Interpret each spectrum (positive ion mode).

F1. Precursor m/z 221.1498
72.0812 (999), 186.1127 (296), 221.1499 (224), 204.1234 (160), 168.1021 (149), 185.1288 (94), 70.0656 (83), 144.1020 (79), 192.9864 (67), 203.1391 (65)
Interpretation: Likely formula C9H20N2O4 ([M+H]+, ion C9H21N2O4+). Class: Organooxygen compounds. Retention time: 0.2 min.
Candidates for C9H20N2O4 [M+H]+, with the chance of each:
NCCCCNCC(=O)C(O)C(O)CO (in silico): 18%
2-(4-aminobutylamino)oxane-3,4,5-triol, NCCCCNC1OCC(O)C(O)C1O: 7%
none of these: 75%
Annotated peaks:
221.1499: C9H21N2O4+ precursor
204.1234: C9H18NO4+ loss of NH3
203.1391: C9H19N2O3+ loss of H2O
186.1127: C9H16NO3+ loss of H2O + NH3
185.1288: C9H17N2O2+ loss of 2 H2O
168.1021: C9H14NO2+ loss of 2 H2O + NH3
144.1020: C7H14NO2+ loss of C2H7NO2
72.0812: C4H10N+ loss of C5H11NO4
70.0656: C4H8N+ loss of C5H13NO4

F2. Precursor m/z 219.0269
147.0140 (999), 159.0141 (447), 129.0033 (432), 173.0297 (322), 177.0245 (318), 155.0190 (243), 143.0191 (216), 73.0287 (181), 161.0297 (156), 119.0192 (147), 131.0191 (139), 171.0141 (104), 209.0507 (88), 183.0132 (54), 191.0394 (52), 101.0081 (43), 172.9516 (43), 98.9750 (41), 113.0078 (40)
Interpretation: No confident match or formula. Retention time: 0.3 min.

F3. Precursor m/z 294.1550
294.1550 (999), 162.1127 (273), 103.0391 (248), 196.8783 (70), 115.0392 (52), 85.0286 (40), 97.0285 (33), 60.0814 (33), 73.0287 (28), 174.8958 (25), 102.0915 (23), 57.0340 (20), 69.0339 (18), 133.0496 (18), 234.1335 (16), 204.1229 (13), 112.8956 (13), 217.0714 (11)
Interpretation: The ion is C12H24NO7+. Class: Fatty Acyls. Retention time: 0.3 min.
Annotated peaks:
294.1550: C12H24NO7+ precursor
234.1335: C10H20NO5+ loss of C2H4O2
217.0714: C9H13O6+ loss of C3H11NO
204.1229: C9H18NO4+ loss of C3H6O3
162.1127: C7H16NO3+ loss of C5H8O4
133.0496: C5H9O4+ loss of C7H15NO3
115.0392: C5H7O3+ loss of C7H17NO4
103.0391: C4H7O3+ loss of C8H17NO4
102.0915: C5H12NO+ loss of C7H12O6
97.0285: C5H5O2+ loss of C7H19NO5
85.0286: C4H5O2+
73.0287: C3H5O2+
69.0339: C4H5O+
60.0814: C3H10N+
57.0340: C3H5O+

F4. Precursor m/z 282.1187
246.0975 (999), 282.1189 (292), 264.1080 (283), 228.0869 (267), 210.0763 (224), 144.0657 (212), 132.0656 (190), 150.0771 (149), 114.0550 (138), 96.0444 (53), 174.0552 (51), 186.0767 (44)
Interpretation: Likely formula C10H19NO8 ([M+H]+, ion C10H20NO8+). Retention time: 0.3 min.
Annotated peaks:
282.1189: C10H20NO8+ precursor
264.1080: C10H18NO7+ loss of H2O
246.0975: C10H16NO6+ loss of 2 H2O
228.0869: C10H14NO5+ loss of 3 H2O
210.0763: C10H12NO4+ loss of H8O4
186.0767: C8H12NO4+ loss of C2H8O4
150.0771: C5H12NO4+ loss of C5H8O4
144.0657: C6H10NO3+ loss of C4H10O5
132.0656: C5H10NO3+ loss of C5H10O5
114.0550: C5H8NO2+ loss of C5H12O6
96.0444: C5H6NO+ loss of C5H14O7

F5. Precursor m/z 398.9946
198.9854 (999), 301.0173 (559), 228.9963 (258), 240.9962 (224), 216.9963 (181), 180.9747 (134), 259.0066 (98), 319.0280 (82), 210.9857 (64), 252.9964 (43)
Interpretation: No annotation. Retention time: 0.4 min.

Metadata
Species: Homo sapiens
Mass spectrometer: Q Exactive
Preparation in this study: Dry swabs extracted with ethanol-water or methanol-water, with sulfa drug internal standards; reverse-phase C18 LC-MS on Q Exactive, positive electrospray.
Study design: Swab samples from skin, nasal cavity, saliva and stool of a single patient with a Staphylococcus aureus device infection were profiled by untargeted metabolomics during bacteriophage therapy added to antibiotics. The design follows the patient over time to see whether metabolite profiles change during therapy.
Clinical group: Staphylococcus aureus device infection
Method: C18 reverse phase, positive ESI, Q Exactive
Time: day 14
Treatment: bacteriophage therapy with antibiotics
Extract: methanol-water (4:1)
Material: saliva swab
Title: Bacteriophage
